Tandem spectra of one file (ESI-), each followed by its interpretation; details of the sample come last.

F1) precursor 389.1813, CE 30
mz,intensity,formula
59.014,100,C2H3O2-
61.958,5,
97.067,5,C6H9O-
113.061,5,C6H9O2-
Best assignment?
Ion formula C18H29O9-; adduct and structure open. Retention 755 s.

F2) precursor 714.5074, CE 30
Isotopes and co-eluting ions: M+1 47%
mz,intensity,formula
228.758,10,
230.911,11,
251.203,40,C16H27O2-
255.233,13,C16H31O2-
265.218,73,C17H29O2-
267.233,100,C17H31O2-
269.250,19,
279.232,56,C18H31O2-
283.265,12,C18H35O2-
714.513,16,C39H73NO8P- precursor
Best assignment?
C39H73NO8P-; most likely C39H74NO8P as [M-H]-. No structure assigned. Class: Glycerophospholipids. Retention 755 s.

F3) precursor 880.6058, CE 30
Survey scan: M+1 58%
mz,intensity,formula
121.030,19,C7H5O2-
259.242,6,C19H31-
295.264,100,C19H35O2-
296.268,7,
297.281,18,
301.219,18,
303.233,88,C20H31O2-
303.275,6,
304.236,5,
330.106,5,
493.651,6,
502.337,5,
520.340,7,C26H51NO7P-
806.574,38,
What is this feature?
Fragments are those of a phosphatidylcholine. Mass fits PC 19:1_20:4, C47H84NO8P, as [M+CH3COO]-. Retention 755 s.

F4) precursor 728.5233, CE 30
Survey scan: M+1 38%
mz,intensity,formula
241.217,59,C15H29O2-
267.234,100,C17H31O2-
269.249,10,C17H33O2-
281.249,69,C18H33O2-
307.264,69,C20H35O2-
432.250,10,
728.515,17,C40H75NO8P- precursor
Which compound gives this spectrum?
Best ion formula, uncertain: C40H75NO8P-. Retention 755 s.

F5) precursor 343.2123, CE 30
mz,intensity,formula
57.035,30,C3H5O-
59.014,100,C2H3O2-
74.025,33,
What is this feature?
Ion formula C18H31O6-; adduct and structure open. Retention 756 s.

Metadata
Species: Caenorhabditis elegans
Acquired on: Thermo Orbitrap ID-X Tribrid
Study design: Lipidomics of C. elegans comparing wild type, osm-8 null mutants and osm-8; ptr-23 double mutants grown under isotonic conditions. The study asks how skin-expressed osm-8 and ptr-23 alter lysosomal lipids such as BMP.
Sample metadata: genotype: wild type; material: whole worms (day 1 adults); method: negative mode lipidomics, C18; medium: NGM plates with OP50, 51 mM NaCl; time: day 1 adult
Project: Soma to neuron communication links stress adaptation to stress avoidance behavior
